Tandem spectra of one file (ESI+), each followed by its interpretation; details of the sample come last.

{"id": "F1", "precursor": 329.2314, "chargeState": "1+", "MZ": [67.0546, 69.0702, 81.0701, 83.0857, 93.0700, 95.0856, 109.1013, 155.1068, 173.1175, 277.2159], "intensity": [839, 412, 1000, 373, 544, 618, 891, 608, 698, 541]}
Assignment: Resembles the [M+H]+ spectrum of FA 18:3;O (m/z 295.2268); the precursor differs by +H2O2. 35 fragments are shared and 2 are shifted. That gives C18H32O5 ([M+H]+). Most simply two hydroxyls across a double bond, position undetermined. Treat the relationship as a lead only. RT = 3.6 min.
Peak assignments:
- 155.1068 C9H15O2+
- 109.1013 C8H13+
- 95.0856 C7H11+
- 93.0700 C7H9+
- 83.0857 C6H11+
- 81.0701 C6H9+
- 69.0702 C5H9+
- 67.0546 C5H7+

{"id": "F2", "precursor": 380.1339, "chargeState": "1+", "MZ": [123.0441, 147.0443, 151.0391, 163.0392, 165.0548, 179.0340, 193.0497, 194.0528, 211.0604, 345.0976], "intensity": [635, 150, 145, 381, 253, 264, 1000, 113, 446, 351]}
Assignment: C18H22NO8+; most likely C18H18O8 as [M+NH4]+. No structure assigned. RT = 0.4 min.
Ranked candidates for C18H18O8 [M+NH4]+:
- COC(=O)Cc1c(O)cc(O)c2c1OC(c1ccc(O)c(O)c1)C(O)C2, p=24%
- other, p=76%
Peak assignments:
- 345.0976 C18H17O7+ (loss of H2O + NH3)
- 211.0604 C10H11O5+
- 193.0497 C10H9O4+
- 179.0340 C9H7O4+
- 165.0548 C9H9O3+
- 163.0392 C9H7O3+
- 151.0391 C8H7O3+
- 147.0443 C9H7O2+
- 123.0441 C7H7O2+

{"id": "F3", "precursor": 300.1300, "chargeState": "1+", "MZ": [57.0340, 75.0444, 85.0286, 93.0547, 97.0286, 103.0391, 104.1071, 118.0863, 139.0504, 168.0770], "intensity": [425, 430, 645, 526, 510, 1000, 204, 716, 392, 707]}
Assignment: The ion is C10H22NO9+. RT = 0.3 min.
Peak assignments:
- 103.0391 C4H7O3+
- 97.0286 C5H5O2+
- 93.0547 C3H9O3+
- 85.0286 C4H5O2+
- 75.0444 C3H7O2+
- 57.0340 C3H5O+

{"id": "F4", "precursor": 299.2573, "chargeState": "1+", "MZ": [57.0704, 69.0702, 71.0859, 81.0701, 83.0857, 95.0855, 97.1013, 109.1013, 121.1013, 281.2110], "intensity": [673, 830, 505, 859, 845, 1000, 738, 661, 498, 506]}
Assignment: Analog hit: FA 18:1 | [M+H]+ | delta +15.9949 | +O. 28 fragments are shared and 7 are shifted. So [M+H]+ of C18H34O3. Reads as an extra oxygen (hydroxylated or oxidized form). Treat the relationship as a lead only. RT = 3.7 min.
Peak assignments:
- 121.1013 C9H13+
- 109.1013 C8H13+
- 97.1013 C7H13+
- 95.0855 C7H11+
- 83.0857 C6H11+
- 81.0701 C6H9+
- 71.0859 C5H11+
- 69.0702 C5H9+
- 57.0704 C4H9+

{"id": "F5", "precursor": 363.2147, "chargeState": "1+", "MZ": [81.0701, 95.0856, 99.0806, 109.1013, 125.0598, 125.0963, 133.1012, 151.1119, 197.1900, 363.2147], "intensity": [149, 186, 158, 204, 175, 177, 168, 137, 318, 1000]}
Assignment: The ion is C19H32NaO5+. Another ion of the same compound would help confirm this. RT = 3.7 min.
Peak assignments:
- 363.2147 precursor
- 197.1900 C13H25O+
- 151.1119 C10H15O+
- 133.1012 C10H13+
- 125.0963 C8H13O+
- 125.0598 C7H9O2+
- 109.1013 C8H13+
- 99.0806 C6H11O+
- 95.0856 C7H11+
- 81.0701 C6H9+

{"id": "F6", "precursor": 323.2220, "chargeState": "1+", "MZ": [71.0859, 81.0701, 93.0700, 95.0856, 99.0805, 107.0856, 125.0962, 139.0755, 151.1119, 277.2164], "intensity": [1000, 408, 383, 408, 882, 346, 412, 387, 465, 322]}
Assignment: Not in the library, but it fragments like FA 18:3;O offset by +27.9949 = +CO. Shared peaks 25, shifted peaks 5. That gives C19H30O4 ([M+H]+). The link is tentative. RT = 3.6 min.
Peak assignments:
- 277.2164 C18H29O2+ (loss of CH2O2)
- 151.1119 C10H15O+
- 125.0962 C8H13O+
- 107.0856 C8H11+
- 99.0805 C6H11O+
- 95.0856 C7H11+
- 93.0700 C7H9+
- 81.0701 C6H9+
- 71.0859 C5H11+

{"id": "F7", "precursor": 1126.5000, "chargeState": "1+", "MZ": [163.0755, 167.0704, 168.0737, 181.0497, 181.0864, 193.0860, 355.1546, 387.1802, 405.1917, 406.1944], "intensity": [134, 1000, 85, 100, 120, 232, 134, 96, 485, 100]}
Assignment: C54H80NO24+; most likely C27H38O12 as [2M+NH4]+. No structure assigned. Another ion of the same compound would help confirm this. RT = 2.2 min.
Peak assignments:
- 405.1917 C22H29O7+
- 387.1802 C22H27O6+
- 355.1546 C21H23O5+
- 193.0860 C11H13O3+
- 181.0864 C10H13O3+
- 181.0497 C9H9O4+
- 167.0704 C9H11O3+
- 163.0755 C10H11O2+

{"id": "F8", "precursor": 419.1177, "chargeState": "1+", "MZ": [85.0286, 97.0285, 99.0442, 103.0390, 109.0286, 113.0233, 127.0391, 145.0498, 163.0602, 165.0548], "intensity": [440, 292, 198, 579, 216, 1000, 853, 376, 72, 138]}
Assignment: C17H23O12+; most likely C17H22O12 as [M+H]+. No structure assigned. Likely class: Saccharolipids. RT = 1.3 min.
Ranked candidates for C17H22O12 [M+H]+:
- CC(O)(CC(=O)O)CC(=O)OCC1OC(Oc2coccc2=O)C(O)C(O)C1O (in silico), p=18%
- other, p=82%
Peak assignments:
- 165.0548 C9H9O3+
- 163.0602 C6H11O5+
- 145.0498 C6H9O4+
- 127.0391 C6H7O3+
- 113.0233 C5H5O3+
- 109.0286 C6H5O2+
- 103.0390 C4H7O3+
- 99.0442 C5H7O2+
- 97.0285 C5H5O2+
- 85.0286 C4H5O2+

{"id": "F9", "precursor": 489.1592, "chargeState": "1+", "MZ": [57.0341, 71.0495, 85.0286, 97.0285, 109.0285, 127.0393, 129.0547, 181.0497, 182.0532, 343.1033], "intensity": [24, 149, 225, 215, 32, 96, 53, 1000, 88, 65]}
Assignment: The ion is C21H29O13+. RT = 1.4 min.
Peak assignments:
- 343.1033 C15H19O9+
- 181.0497 C9H9O4+
- 129.0547 C6H9O3+
- 127.0393 C6H7O3+
- 97.0285 C5H5O2+
- 85.0286 C4H5O2+
- 71.0495 C4H7O+

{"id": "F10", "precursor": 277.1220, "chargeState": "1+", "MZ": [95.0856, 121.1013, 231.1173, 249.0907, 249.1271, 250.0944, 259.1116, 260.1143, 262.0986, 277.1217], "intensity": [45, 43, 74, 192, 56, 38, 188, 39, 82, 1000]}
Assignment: The ion is C19H17O2+. RT = 2.7 min.
Peak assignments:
- 277.1217 precursor
- 262.0986 C18H14O2+•
- 259.1116 C19H15O+ (loss of H2O)
- 249.1271 C18H17O+ (loss of CO)
- 249.0907 C17H13O2+ (loss of C2H4)
- 231.1173 C18H15+ (loss of CH2O2)
- 95.0856 C7H11+

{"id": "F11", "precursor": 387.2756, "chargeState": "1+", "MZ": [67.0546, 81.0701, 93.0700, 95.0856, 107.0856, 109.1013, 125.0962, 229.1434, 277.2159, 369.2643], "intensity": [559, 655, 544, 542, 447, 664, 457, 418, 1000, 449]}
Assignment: C21H39O6+; most likely C21H38O6 as [M+H]+. No structure assigned. RT = 2.8 min.
Peak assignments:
- 369.2643 C21H37O5+ (loss of H2O)
- 277.2159 C18H29O2+
- 229.1434 C12H21O4+
- 125.0962 C8H13O+
- 109.1013 C8H13+
- 107.0856 C8H11+
- 95.0856 C7H11+
- 93.0700 C7H9+
- 81.0701 C6H9+
- 67.0546 C5H7+

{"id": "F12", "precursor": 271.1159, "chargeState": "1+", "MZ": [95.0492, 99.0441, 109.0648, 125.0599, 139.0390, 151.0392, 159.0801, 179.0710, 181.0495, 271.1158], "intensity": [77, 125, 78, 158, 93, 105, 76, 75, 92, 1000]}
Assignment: The ion is C11H20NaO6+. Another ion of the same compound would help confirm this. RT = 1.4 min.
Peak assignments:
- 271.1158 precursor
- 179.0710 C10H11O3+ (loss of CH9NaO3)
- 151.0392 C8H7O3+
- 139.0390 C7H7O3+
- 125.0599 C7H9O2+
- 109.0648 C7H9O+
- 99.0441 C5H7O2+
- 95.0492 C6H7O+

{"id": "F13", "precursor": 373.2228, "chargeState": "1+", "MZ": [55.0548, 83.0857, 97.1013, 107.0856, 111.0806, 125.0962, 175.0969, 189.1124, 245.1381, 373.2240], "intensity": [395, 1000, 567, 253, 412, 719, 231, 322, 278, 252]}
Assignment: Ion formula probably C19H33O7+. RT = 2.8 min.
Peak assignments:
- 373.2240 precursor
- 245.1381 C12H21O5+
- 189.1124 C9H17O4+
- 175.0969 C8H15O4+
- 125.0962 C8H13O+
- 111.0806 C7H11O+
- 107.0856 C8H11+
- 97.1013 C7H13+
- 83.0857 C6H11+
- 55.0548 C4H7+

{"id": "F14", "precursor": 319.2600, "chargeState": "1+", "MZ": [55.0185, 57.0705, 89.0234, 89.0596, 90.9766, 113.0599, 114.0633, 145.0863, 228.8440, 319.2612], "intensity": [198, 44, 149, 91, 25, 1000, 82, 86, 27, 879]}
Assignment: The ion is C19H36NaO2+. Another ion of the same compound would help confirm this. RT = 5.0 min.
Peak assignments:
- 319.2612 precursor
- 113.0599 C6H9O2+
- 57.0705 C4H9+
- 55.0185 C3H3O+

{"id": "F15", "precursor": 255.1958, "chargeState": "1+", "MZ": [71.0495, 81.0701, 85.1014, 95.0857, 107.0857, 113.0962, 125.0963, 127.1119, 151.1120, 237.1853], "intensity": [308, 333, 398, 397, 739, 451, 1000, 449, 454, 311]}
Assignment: C15H27O3+; most likely C15H26O3 as [M+H]+. No structure assigned. RT = 3.5 min.
Peak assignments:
- 237.1853 C15H25O2+ (loss of H2O)
- 151.1120 C10H15O+
- 127.1119 C8H15O+
- 125.0963 C8H13O+
- 113.0962 C7H13O+
- 107.0857 C8H11+
- 95.0857 C7H11+
- 85.1014 C6H13+
- 81.0701 C6H9+
- 71.0495 C4H7O+

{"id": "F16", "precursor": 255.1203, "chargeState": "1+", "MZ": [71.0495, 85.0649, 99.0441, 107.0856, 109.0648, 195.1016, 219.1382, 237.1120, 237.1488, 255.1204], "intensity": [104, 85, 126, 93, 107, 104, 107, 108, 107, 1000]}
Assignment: C11H20NaO5+; most likely C11H20O5 as [M+Na]+. No structure assigned. Another ion of the same compound would help confirm this. RT = 2.2 min.
Peak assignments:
- 255.1204 precursor
- 195.1016 C11H15O3+ (loss of H5NaO2)
- 109.0648 C7H9O+
- 107.0856 C8H11+
- 99.0441 C5H7O2+
- 85.0649 C5H9O+
- 71.0495 C4H7O+

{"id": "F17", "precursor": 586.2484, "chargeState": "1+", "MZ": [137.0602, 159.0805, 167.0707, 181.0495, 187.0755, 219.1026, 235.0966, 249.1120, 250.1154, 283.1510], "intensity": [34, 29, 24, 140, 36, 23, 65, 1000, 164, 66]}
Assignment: C27H40NO13+; most likely C27H36O13 as [M+NH4]+. No structure assigned. Likely class: Lignan glycosides. RT = 1.8 min.
Peak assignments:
- 249.1120 C14H17O4+
- 235.0966 C13H15O4+
- 181.0495 C9H9O4+

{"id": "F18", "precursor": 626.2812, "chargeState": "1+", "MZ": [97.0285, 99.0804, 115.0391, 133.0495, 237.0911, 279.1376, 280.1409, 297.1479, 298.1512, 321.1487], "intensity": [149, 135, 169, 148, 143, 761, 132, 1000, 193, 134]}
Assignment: C30H44NO13+; most likely C30H40O13 as [M+NH4]+. No structure assigned. Likely class: Lignan glycosides. RT = 2.3 min.
Peak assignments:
- 321.1487 C21H21O3+
- 297.1479 C19H21O3+
- 279.1376 C19H19O2+
- 237.0911 C16H13O2+
- 133.0495 C5H9O4+
- 115.0391 C5H7O3+
- 99.0804 C6H11O+
- 97.0285 C5H5O2+

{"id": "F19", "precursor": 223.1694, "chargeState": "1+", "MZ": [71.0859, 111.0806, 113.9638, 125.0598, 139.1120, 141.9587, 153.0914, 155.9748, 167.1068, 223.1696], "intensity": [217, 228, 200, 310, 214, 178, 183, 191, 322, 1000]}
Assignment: The ion is C14H23O2+. RT = 4.2 min.
Peak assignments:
- 223.1696 precursor
- 167.1068 C10H15O2+ (loss of C4H8)
- 153.0914 C9H13O2+ (loss of C5H10)
- 139.1120 C9H15O+ (loss of C5H8O)
- 125.0598 C7H9O2+ (loss of C7H14)
- 111.0806 C7H11O+
- 71.0859 C5H11+

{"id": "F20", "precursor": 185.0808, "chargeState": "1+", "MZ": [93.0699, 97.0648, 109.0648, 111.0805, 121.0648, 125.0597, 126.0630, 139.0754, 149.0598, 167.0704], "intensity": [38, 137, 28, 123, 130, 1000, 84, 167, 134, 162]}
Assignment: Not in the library, but it fragments like Papyracillic acid A (C=C1C(C)C(C)(O)OC12OC(=O)C=C2OC) offset by -42.0106 = -C2H2O. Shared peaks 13, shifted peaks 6. That gives C9H12O4 ([M+H]+). The formula is firmer than the structure. RT = 0.8 min.
Peak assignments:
- 167.0704 C9H11O3+ (loss of H2O)
- 149.0598 C9H9O2+ (loss of 2 H2O)
- 139.0754 C8H11O2+ (loss of CH2O2)
- 125.0597 C7H9O2+ (loss of C2H4O2)
- 121.0648 C8H9O+ (loss of CH2O2 + H2O)
- 111.0805 C7H11O+ (loss of C2H2O3)
- 109.0648 C7H9O+ (loss of C2H4O3)
- 97.0648 C6H9O+ (loss of C3H4O3)
- 93.0699 C7H9+ (loss of C2H4O4)

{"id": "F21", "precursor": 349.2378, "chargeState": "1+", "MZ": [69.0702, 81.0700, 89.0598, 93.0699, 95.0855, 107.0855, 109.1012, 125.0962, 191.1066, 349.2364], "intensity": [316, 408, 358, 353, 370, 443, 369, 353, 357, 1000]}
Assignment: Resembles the [M+H-H2O]+ spectrum of FA 18:3;O2 (m/z 293.2111); the precursor differs by +C3H4O. (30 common, 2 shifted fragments) That gives C21H33O4+. The formula is firmer than the structure. RT = 3.7 min.
Peak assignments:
- 349.2364 precursor
- 191.1066 C12H15O2+
- 125.0962 C8H13O+
- 109.1012 C8H13+
- 107.0855 C8H11+
- 95.0855 C7H11+
- 93.0699 C7H9+
- 81.0700 C6H9+
- 69.0702 C5H9+

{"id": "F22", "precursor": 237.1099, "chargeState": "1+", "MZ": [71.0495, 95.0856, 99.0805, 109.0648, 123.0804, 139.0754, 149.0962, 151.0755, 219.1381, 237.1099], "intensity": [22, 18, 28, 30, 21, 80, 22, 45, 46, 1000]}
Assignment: The ion is C11H18NaO4+. Another ion of the same compound would help confirm this. RT = 2.6 min.
Peak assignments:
- 237.1099 precursor
- 151.0755 C9H11O2+ (loss of C2H7NaO2)
- 149.0962 C10H13O+ (loss of CH5NaO3)
- 139.0754 C8H11O2+ (loss of C3H7NaO2)
- 109.0648 C7H9O+
- 99.0805 C6H11O+
- 95.0856 C7H11+
- 71.0495 C4H7O+

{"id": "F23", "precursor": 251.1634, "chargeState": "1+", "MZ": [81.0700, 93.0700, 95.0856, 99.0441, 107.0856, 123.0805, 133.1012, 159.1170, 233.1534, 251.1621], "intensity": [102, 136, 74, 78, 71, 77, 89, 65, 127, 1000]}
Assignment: [M+H]+ of C15H22O3. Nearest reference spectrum 3a-hydroxy-3,5a,9-trimethyl-2H,3H,3aH,4H,5H,5aH,6H,7H,8H,9bH-naphtho[1,2-b]furan-2-one, CC1=C2C3OC(=O)C(C)C3(O)CCC2(C)CCC1; the fit is partial, so an isomer is as likely. Belongs to Lipids and lipid-like molecules > Prenol lipids. RT = 2.8 min.
Peak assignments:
- 251.1621 precursor
- 233.1534 C15H21O2+ (loss of H2O)
- 159.1170 C12H15+ (loss of C3H8O3)
- 133.1012 C10H13+
- 107.0856 C8H11+
- 95.0856 C7H11+
- 93.0700 C7H9+
- 81.0700 C6H9+

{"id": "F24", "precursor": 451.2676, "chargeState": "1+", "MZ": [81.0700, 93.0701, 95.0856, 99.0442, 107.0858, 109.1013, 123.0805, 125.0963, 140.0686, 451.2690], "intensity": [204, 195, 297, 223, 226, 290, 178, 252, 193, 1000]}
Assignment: The ion is C25H39O7+. RT = 3.5 min.
Peak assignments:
- 451.2690 precursor
- 125.0963 C8H13O+
- 109.1013 C8H13+
- 107.0858 C8H11+
- 99.0442 C5H7O2+
- 95.0856 C7H11+
- 93.0701 C7H9+
- 81.0700 C6H9+

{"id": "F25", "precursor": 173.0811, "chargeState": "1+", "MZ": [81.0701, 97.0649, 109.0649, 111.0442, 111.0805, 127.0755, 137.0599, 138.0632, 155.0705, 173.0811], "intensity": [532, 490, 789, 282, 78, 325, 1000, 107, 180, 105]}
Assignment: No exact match. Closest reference: Terrein, CC=CC1=CC(=O)C(O)C1O ([M+H]+ 155.0703), shifted by +18.0106 (+H2O). 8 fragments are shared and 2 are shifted. Ion formula C8H13O4+. The formula is firmer than the structure. RT = 1.2 min.
Peak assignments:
- 173.0811 precursor
- 155.0705 C8H11O3+ (loss of H2O)
- 137.0599 C8H9O2+ (loss of 2 H2O)
- 127.0755 C7H11O2+ (loss of CH2O2)
- 111.0805 C7H11O+ (loss of CH2O3)
- 111.0442 C6H7O2+ (loss of C2H6O2)
- 109.0649 C7H9O+ (loss of CH2O2 + H2O)
- 97.0649 C6H9O+ (loss of C2H4O3)
- 81.0701 C6H9+ (loss of C2H4O4)

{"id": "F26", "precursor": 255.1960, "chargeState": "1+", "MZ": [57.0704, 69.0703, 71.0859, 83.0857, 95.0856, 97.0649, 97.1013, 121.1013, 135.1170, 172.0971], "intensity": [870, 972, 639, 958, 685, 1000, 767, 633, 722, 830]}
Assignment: The ion is C15H27O3+. RT = 4.0 min.
Peak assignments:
- 135.1170 C10H15+
- 121.1013 C9H13+
- 97.1013 C7H13+
- 97.0649 C6H9O+
- 95.0856 C7H11+
- 83.0857 C6H11+
- 71.0859 C5H11+
- 69.0703 C5H9+
- 57.0704 C4H9+

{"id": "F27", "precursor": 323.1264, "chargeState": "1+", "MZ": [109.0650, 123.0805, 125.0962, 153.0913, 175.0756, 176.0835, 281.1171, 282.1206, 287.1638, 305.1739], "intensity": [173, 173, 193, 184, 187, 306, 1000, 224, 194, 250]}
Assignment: The ion is C20H19O4+. RT = 3.0 min.
Peak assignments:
- 281.1171 C18H17O3+ (loss of C2H2O)
- 176.0835 C11H12O2+•
- 175.0756 C11H11O2+
- 153.0913 C9H13O2+
- 125.0962 C8H13O+
- 109.0650 C7H9O+

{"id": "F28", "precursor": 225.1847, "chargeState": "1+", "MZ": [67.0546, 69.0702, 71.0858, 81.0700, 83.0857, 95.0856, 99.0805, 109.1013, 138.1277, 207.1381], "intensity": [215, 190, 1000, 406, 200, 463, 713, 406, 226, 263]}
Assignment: The ion is C14H25O2+. RT = 3.7 min.
Peak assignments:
- 109.1013 C8H13+
- 99.0805 C6H11O+
- 95.0856 C7H11+
- 83.0857 C6H11+
- 81.0700 C6H9+
- 71.0858 C5H11+
- 69.0702 C5H9+
- 67.0546 C5H7+

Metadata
Source: Homo sapiens
MS platform: Q Exactive
Method: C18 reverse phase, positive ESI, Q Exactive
Material: oral cavity swab
Extract: ethanol-water (9:1)
Time: day 14
MassIVE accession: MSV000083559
